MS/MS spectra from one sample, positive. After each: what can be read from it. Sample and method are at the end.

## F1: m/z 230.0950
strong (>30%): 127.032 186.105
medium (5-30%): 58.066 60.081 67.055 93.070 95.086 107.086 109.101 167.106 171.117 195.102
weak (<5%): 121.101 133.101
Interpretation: The ion is C9H16N3O2S+. Class: Carboxylic acids and derivatives. (p = 1.00). Eluted at 488 s.
Peaks:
- 186.105: C8H16N3S+ (CO2 lost)
- 167.106: C8H13N3O+•
- 127.032: C5H7N2S+
- 109.101: C8H13+
- 107.086: C8H11+
- 95.086: C7H11+
- 93.070: C7H9+
- 67.055: C5H7+
- 60.081: C3H10N+
- 58.066: C3H8N+

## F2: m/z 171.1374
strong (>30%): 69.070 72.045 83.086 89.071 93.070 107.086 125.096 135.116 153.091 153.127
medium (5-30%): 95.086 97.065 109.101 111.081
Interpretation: The ion is C10H19O2+. (p = 0.92). Eluted at 488 s.
Peaks:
- 153.127: C10H17O+ (H2O lost)
- 135.116: C10H15+ (2 H2O lost)
- 125.096: C8H13O+ (C2H6O lost)
- 111.081: C7H11O+ (C3H8O lost)
- 109.101: C8H13+ (C2H6O2 lost)
- 107.086: C8H11+ (C2H8O2 lost)
- 97.065: C6H9O+ (C4H10O lost)
- 95.086: C7H11+ (C3H8O2 lost)
- 93.070: C7H9+ (C3H10O2 lost)
- 83.086: C6H11+ (C4H8O2 lost)
- 69.070: C5H9+

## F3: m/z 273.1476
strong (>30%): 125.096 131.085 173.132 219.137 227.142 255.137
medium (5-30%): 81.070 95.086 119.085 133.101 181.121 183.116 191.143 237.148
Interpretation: The ion is C17H21O3+. (p = 1.00). Eluted at 489 s.
Peaks:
- 255.137: C17H19O2+ (H2O lost)
- 227.142: C16H19O+ (CH2O2 lost)
- 191.143: C13H19O+ (C4H2O2 lost)
- 183.116: C14H15+ (C3H6O3 lost)
- 181.121: C11H17O2+ (C6H4O lost)
- 173.132: C13H17+
- 133.101: C10H13+
- 131.085: C10H11+
- 125.096: C8H13O+
- 119.085: C9H11+
- 95.086: C7H11+
- 81.070: C6H9+

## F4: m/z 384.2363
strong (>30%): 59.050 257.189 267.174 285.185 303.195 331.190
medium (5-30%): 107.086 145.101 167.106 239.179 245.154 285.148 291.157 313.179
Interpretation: Likely formula C20H30O6 ([M+NH4]+, ion C20H34NO6+). (p = 0.97). Eluted at 489 s.
Peaks:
- 331.190: C20H27O4+ (2 H2O + NH3 lost)
- 313.179: C20H25O3+ (H9NO3 lost)
- 303.195: C19H27O3+ (CH7NO3 lost)
- 285.185: C19H25O2+ (CH9NO4 lost)
- 285.148: C18H21O3+ (C2H13NO3 lost)
- 267.174: C19H23O+
- 257.189: C18H25O+
- 239.179: C18H23+
- 167.106: C10H15O2+
- 145.101: C11H13+
- 107.086: C8H11+
- 59.050: C3H7O+

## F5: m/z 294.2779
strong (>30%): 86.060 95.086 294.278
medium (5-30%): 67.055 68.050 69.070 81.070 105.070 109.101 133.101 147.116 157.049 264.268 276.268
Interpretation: The ion is C19H36NO+. (p = 0.97). Eluted at 490 s.
Peaks:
- 294.278: precursor
- 276.268: C19H34N+ (H2O lost)
- 264.268: C18H34N+ (CH2O lost)
- 147.116: C11H15+
- 133.101: C10H13+
- 109.101: C8H13+
- 105.070: C8H9+
- 95.086: C7H11+
- 86.060: C4H8NO+
- 81.070: C6H9+
- 69.070: C5H9+
- 68.050: C4H6N+
- 67.055: C5H7+

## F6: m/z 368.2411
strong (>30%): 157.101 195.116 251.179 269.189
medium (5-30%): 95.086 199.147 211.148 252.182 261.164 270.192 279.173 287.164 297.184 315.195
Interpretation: Likely formula C20H30O5 ([M+NH4]+, ion C20H34NO5+). (p = 0.98). Eluted at 491 s.
Peaks:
- 315.195: C20H27O3+ (2 H2O + NH3 lost)
- 297.184: C20H25O2+ (H9NO3 lost)
- 287.164: C18H23O3+ (C2H11NO2 lost)
- 279.173: C20H23O+ (H11NO4 lost)
- 269.189: C19H25O+ (CH9NO4 lost)
- 251.179: C19H23+
- 199.147: C15H19+
- 195.116: C15H15+
- 157.101: C12H13+
- 95.086: C7H11+

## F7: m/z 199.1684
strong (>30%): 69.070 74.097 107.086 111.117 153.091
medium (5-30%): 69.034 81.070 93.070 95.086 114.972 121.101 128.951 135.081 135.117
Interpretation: The ion is C12H23O2+. (p = 1.00). Eluted at 491 s.
Peaks:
- 135.117: C10H15+ (C2H8O2 lost)
- 121.101: C9H13+ (C3H10O2 lost)
- 111.117: C8H15+ (C4H8O2 lost)
- 107.086: C8H11+ (C4H12O2 lost)
- 95.086: C7H11+
- 93.070: C7H9+
- 81.070: C6H9+
- 69.070: C5H9+
- 69.034: C4H5O+

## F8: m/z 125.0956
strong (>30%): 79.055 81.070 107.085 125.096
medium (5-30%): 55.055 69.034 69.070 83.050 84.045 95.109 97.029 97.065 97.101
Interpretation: The ion is C8H13O+. (p = 1.00). Eluted at 491 s.
Peaks:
- 125.096: precursor
- 107.085: C8H11+ (H2O lost)
- 97.101: C7H13+ (CO lost)
- 97.065: C6H9O+ (C2H4 lost)
- 83.050: C5H7O+ (C3H6 lost)
- 81.070: C6H9+ (C2H4O lost)
- 79.055: C6H7+ (C2H6O lost)
- 69.070: C5H9+ (C3H4O lost)
- 69.034: C4H5O+ (C4H8 lost)
- 55.055: C4H7+ (C4H6O lost)

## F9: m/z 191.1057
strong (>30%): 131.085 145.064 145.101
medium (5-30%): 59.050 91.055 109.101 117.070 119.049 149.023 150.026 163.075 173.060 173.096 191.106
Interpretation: The ion is C12H15O2+. (p = 1.00). Eluted at 491 s.
Peaks:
- 191.106: precursor
- 173.096: C12H13O+ (H2O lost)
- 163.075: C10H11O2+ (C2H4 lost)
- 145.101: C11H13+ (CH2O2 lost)
- 145.064: C10H9O+ (C2H6O lost)
- 131.085: C10H11+ (C2H4O2 lost)
- 119.049: C8H7O+ (C4H8O lost)
- 117.070: C9H9+ (C3H6O2 lost)
- 109.101: C8H13+ (C4H2O2 lost)
- 91.055: C7H7+
- 59.050: C3H7O+

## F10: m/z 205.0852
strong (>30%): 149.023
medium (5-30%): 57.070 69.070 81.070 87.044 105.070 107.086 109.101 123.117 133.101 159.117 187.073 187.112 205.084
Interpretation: The ion is C12H13O3+. (p = 0.99). Eluted at 492 s.
Peaks:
- 205.084: precursor
- 149.023: C8H5O3+ (C4H8 lost)
- 133.101: C10H13+ (C2O3 lost)
- 107.086: C8H11+ (C4H2O3 lost)
- 105.070: C8H9+
- 87.044: C4H7O2+
- 81.070: C6H9+
- 69.070: C5H9+
- 57.070: C4H9+

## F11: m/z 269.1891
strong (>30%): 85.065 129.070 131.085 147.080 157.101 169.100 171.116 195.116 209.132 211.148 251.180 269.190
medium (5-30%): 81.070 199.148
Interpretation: The ion is C19H25O+. (p = 1.00). Eluted at 493 s.
Peaks:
- 269.190: precursor
- 251.180: C19H23+ (H2O lost)
- 211.148: C16H19+ (C3H6O lost)
- 209.132: C16H17+ (C3H8O lost)
- 199.148: C15H19+ (C4H6O lost)
- 195.116: C15H15+ (C4H10O lost)
- 171.116: C13H15+ (C6H10O lost)
- 169.100: C13H13+
- 157.101: C12H13+
- 147.080: C10H11O+
- 131.085: C10H11+
- 129.070: C10H9+
- 85.065: C5H9O+
- 81.070: C6H9+

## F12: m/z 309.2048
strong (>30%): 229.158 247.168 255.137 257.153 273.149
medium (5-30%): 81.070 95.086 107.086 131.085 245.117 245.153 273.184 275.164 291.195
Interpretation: The ion is C18H29O4+. (p = 0.93). Eluted at 496 s.
Peaks:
- 291.195: C18H27O3+ (H2O lost)
- 275.164: C17H23O3+ (CH6O lost)
- 273.184: C18H25O2+ (2 H2O lost)
- 257.153: C17H21O2+ (CH8O2 lost)
- 247.168: C16H23O2+ (C2H6O2 lost)
- 245.153: C16H21O2+ (C2H8O2 lost)
- 229.158: C16H21O+ (C2H8O3 lost)
- 131.085: C10H11+
- 107.086: C8H11+
- 95.086: C7H11+
- 81.070: C6H9+

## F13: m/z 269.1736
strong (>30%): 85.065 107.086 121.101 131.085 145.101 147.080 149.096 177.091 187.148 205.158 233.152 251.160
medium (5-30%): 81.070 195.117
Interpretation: Likely formula C15H24O4 ([M+H]+, ion C15H25O4+). (p = 0.79). Eluted at 497 s.
Peaks:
- 233.152: C15H21O2+ (2 H2O lost)
- 205.158: C14H21O+ (CH2O2 + H2O lost)
- 187.148: C14H19+ (CH6O4 lost)
- 149.096: C10H13O+
- 147.080: C10H11O+
- 145.101: C11H13+
- 131.085: C10H11+
- 121.101: C9H13+
- 107.086: C8H11+
- 85.065: C5H9O+
- 81.070: C6H9+

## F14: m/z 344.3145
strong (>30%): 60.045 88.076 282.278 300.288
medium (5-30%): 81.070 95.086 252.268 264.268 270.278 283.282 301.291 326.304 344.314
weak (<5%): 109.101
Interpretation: Likely formula C20H41NO3 ([M+H]+, ion C20H42NO3+). (p = 0.70). Eluted at 497 s.
Peaks:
- 344.314: precursor
- 326.304: C20H40NO2+ (H2O lost)
- 300.288: C18H38NO2+ (C2H4O lost)
- 282.278: C18H36NO+ (C2H6O2 lost)
- 270.278: C17H36NO+ (C3H6O2 lost)
- 264.268: C18H34N+ (C2H8O3 lost)
- 252.268: C17H34N+ (C3H8O3 lost)
- 109.101: C8H13+
- 95.086: C7H11+
- 88.076: C4H10NO+
- 81.070: C6H9+
- 60.045: C2H6NO+
Possible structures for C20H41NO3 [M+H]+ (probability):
- 39% 4-(hydroxymethyl)-2-methyl-6-tetradecyl-1,3-oxazinan-5-ol, CCCCCCCCCCCCCCC1OC(C)NC(CO)C1O
- 61% not listed

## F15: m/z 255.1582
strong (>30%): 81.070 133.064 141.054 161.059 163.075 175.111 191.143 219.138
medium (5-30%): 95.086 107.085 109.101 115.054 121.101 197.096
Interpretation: Best ion formula, uncertain: C14H23O4+. (p = 0.78). Eluted at 498 s.
Peaks:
- 219.138: C14H19O2+ (2 H2O lost)
- 191.143: C13H19O+ (CH2O2 + H2O lost)
- 175.111: C12H15O+ (C2H8O3 lost)
- 141.054: C7H9O3+
- 133.064: C9H9O+
- 121.101: C9H13+
- 115.054: C9H7+
- 109.101: C8H13+
- 107.085: C8H11+
- 95.086: C7H11+
- 81.070: C6H9+

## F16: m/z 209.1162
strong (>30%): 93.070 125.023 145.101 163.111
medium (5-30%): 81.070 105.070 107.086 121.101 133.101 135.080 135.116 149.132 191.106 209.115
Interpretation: The ion is C12H17O3+. (p = 1.00). Eluted at 498 s.
Peaks:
- 209.115: precursor
- 191.106: C12H15O2+ (H2O lost)
- 163.111: C11H15O+ (CH2O2 lost)
- 145.101: C11H13+ (CH2O2 + H2O lost)
- 135.116: C10H15+ (C2H2O3 lost)
- 135.080: C9H11O+ (C3H6O2 lost)
- 133.101: C10H13+ (C2H4O3 lost)
- 125.023: C6H5O3+ (C6H12 lost)
- 121.101: C9H13+ (C3H4O3 lost)
- 107.086: C8H11+
- 105.070: C8H9+
- 93.070: C7H9+
- 81.070: C6H9+

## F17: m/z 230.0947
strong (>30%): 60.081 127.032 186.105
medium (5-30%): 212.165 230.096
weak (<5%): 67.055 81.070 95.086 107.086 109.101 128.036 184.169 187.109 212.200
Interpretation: The ion is C9H16N3O2S+. Class: Carboxylic acids and derivatives. (p = 1.00). Eluted at 499 s.
Peaks:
- 230.096: precursor
- 186.105: C8H16N3S+ (CO2 lost)
- 127.032: C5H7N2S+
- 109.101: C8H13+
- 95.086: C7H11+
- 60.081: C3H10N+

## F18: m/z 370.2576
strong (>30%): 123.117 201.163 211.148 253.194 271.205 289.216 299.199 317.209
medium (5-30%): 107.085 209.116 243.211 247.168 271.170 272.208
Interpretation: Likely formula C20H32O5 ([M+NH4]+, ion C20H36NO5+). (p = 0.95). Eluted at 501 s.
Peaks:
- 299.199: C20H27O2+ (H9NO3 lost)
- 289.216: C19H29O2+ (CH7NO3 lost)
- 271.205: C19H27O+ (CH9NO4 lost)
- 271.170: C18H23O2+ (C2H13NO3 lost)
- 253.194: C19H25+
- 243.211: C18H27+
- 209.116: C12H17O3+
- 201.163: C15H21+
- 123.117: C9H15+
- 107.085: C8H11+

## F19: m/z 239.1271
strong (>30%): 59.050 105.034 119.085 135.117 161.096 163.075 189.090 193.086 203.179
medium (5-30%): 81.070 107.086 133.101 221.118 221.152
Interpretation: Likely formula C13H18O4 ([M+H]+, ion C13H19O4+). (p = 0.97). Eluted at 502 s.
Peaks:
- 221.118: C13H17O3+ (H2O lost)
- 193.086: C11H13O3+ (C2H6O lost)
- 189.090: C12H13O2+ (CH6O2 lost)
- 163.075: C10H11O2+ (C3H8O2 lost)
- 161.096: C11H13O+ (C2H6O3 lost)
- 135.117: C10H15+
- 133.101: C10H13+
- 119.085: C9H11+
- 107.086: C8H11+
- 105.034: C7H5O+
- 81.070: C6H9+
- 59.050: C3H7O+

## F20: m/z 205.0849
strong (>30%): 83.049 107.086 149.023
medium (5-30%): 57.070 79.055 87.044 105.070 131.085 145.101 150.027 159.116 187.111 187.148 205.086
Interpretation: The ion is C12H13O3+. (p = 1.00). Eluted at 503 s.
Peaks:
- 205.086: precursor
- 149.023: C8H5O3+ (C4H8 lost)
- 131.085: C10H11+ (C2H2O3 lost)
- 107.086: C8H11+ (C4H2O3 lost)
- 105.070: C8H9+
- 87.044: C4H7O2+
- 83.049: C5H7O+
- 79.055: C6H7+
- 57.070: C4H9+

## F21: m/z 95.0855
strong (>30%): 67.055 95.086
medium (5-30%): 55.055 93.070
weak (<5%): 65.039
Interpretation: The ion is C7H11+. (p = 0.90). Eluted at 504 s.
Peaks:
- 95.086: precursor
- 67.055: C5H7+ (C2H4 lost)
- 65.039: C5H5+ (C2H6 lost)
- 55.055: C4H7+ (C3H4 lost)

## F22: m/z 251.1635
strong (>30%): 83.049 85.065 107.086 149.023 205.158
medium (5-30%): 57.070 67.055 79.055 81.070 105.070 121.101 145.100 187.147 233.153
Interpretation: Likely formula C15H22O3 ([M+H]+, ion C15H23O3+). (p = 0.77). Eluted at 504 s.
Peaks:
- 233.153: C15H21O2+ (H2O lost)
- 205.158: C14H21O+ (CH2O2 lost)
- 187.147: C14H19+ (CH2O2 + H2O lost)
- 145.100: C11H13+
- 121.101: C9H13+
- 107.086: C8H11+
- 105.070: C8H9+
- 85.065: C5H9O+
- 83.049: C5H7O+
- 81.070: C6H9+
- 79.055: C6H7+
- 67.055: C5H7+
- 57.070: C4H9+

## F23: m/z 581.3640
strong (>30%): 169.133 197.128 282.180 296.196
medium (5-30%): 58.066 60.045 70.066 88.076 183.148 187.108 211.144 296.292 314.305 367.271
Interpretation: Likely formula C28H48N6O7 ([M+H]+, ion C28H49N6O7+). Class: Polypeptides. (p = 0.96). Eluted at 506 s.
Peaks:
- 314.305: C19H40NO2+
- 296.196: C15H26N3O3+
- 282.180: C14H24N3O3+
- 211.144: C11H19N2O2+
- 197.128: C10H17N2O2+
- 187.108: C8H15N2O3+
- 183.148: C10H19N2O+
- 169.133: C9H17N2O+
- 88.076: C4H10NO+
- 70.066: C4H8N+
- 60.045: C2H6NO+
- 58.066: C3H8N+

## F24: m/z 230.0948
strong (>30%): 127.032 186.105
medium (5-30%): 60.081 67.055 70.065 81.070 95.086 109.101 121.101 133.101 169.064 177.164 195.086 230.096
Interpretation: The ion is C9H16N3O2S+. Class: Carboxylic acids and derivatives. (p = 1.00). Eluted at 510 s.
Peaks:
- 230.096: precursor
- 186.105: C8H16N3S+ (CO2 lost)
- 127.032: C5H7N2S+
- 109.101: C8H13+
- 95.086: C7H11+
- 81.070: C6H9+
- 70.065: C4H8N+
- 67.055: C5H7+
- 60.081: C3H10N+

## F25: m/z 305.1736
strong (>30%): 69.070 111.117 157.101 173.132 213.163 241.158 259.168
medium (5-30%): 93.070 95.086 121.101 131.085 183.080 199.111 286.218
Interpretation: The ion is C18H25O4+. (p = 0.99). Eluted at 510 s.
Peaks:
- 259.168: C17H23O2+ (CH2O2 lost)
- 241.158: C17H21O+ (CH2O2 + H2O lost)
- 213.163: C16H21+ (C2H4O4 lost)
- 199.111: C14H15O+
- 173.132: C13H17+
- 157.101: C12H13+
- 131.085: C10H11+
- 121.101: C9H13+
- 111.117: C8H15+
- 95.086: C7H11+
- 93.070: C7H9+
- 69.070: C5H9+

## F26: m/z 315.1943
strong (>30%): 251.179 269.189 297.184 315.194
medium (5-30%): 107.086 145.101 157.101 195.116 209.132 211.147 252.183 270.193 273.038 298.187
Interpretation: The ion is C20H27O3+. Class: Prenol lipids. (p = 1.00). Eluted at 511 s.
Peaks:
- 315.194: precursor
- 297.184: C20H25O2+ (H2O lost)
- 269.189: C19H25O+ (CH2O2 lost)
- 251.179: C19H23+ (CH2O2 + H2O lost)
- 211.147: C16H19+
- 209.132: C16H17+
- 195.116: C15H15+
- 157.101: C12H13+
- 145.101: C11H13+
- 107.086: C8H11+

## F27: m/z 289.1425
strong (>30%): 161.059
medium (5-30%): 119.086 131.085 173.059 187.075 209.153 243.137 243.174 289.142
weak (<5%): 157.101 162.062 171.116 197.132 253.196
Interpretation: The ion is C17H21O4+. Class: Prenol lipids. (p = 1.00). Eluted at 513 s.
Peaks:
- 289.142: precursor
- 243.137: C16H19O2+ (CH2O2 lost)
- 197.132: C15H17+ (C2H4O4 lost)
- 187.075: C12H11O2+
- 173.059: C11H9O2+
- 171.116: C13H15+
- 161.059: C10H9O2+
- 157.101: C12H13+
- 131.085: C10H11+
- 119.086: C9H11+

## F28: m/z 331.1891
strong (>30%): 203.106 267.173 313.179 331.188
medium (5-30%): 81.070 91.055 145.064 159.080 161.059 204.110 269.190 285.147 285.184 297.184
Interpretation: The ion is C20H27O4+. Class: Prenol lipids. (p = 1.00). Eluted at 513 s.
Peaks:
- 331.188: precursor
- 313.179: C20H25O3+ (H2O lost)
- 285.184: C19H25O2+ (CH2O2 lost)
- 285.147: C18H21O3+ (C2H6O lost)
- 269.190: C19H25O+ (CH2O3 lost)
- 267.173: C19H23O+ (CH2O2 + H2O lost)
- 203.106: C13H15O2+
- 161.059: C10H9O2+
- 159.080: C11H11O+
- 145.064: C10H9O+
- 91.055: C7H7+
- 81.070: C6H9+

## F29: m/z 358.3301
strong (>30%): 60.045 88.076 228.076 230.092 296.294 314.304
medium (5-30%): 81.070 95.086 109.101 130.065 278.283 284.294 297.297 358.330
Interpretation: The ion is C21H44NO3+. (p = 0.99). Eluted at 514 s.
Peaks:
- 358.330: precursor
- 314.304: C19H40NO2+ (C2H4O lost)
- 296.294: C19H38NO+ (C2H6O2 lost)
- 284.294: C18H38NO+ (C3H6O2 lost)
- 278.283: C19H36N+ (C2H8O3 lost)
- 109.101: C8H13+
- 95.086: C7H11+
- 88.076: C4H10NO+
- 81.070: C6H9+
- 60.045: C2H6NO+

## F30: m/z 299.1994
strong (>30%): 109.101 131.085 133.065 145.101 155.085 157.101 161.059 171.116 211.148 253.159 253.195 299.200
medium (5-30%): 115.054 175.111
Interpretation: The ion is C20H27O2+. (p = 1.00). Eluted at 514 s.
Peaks:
- 299.200: precursor
- 253.195: C19H25+ (CH2O2 lost)
- 253.159: C18H21O+ (C2H6O lost)
- 211.148: C16H19+ (C4H8O2 lost)
- 175.111: C12H15O+
- 171.116: C13H15+
- 161.059: C10H9O2+
- 157.101: C12H13+
- 155.085: C12H11+
- 145.101: C11H13+
- 133.065: C9H9O+
- 131.085: C10H11+
- 115.054: C9H7+
- 109.101: C8H13+

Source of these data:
Listed for the study as a whole: Bacteria, Fungi
Mass spectrometer: Q Exactive Plus
Sample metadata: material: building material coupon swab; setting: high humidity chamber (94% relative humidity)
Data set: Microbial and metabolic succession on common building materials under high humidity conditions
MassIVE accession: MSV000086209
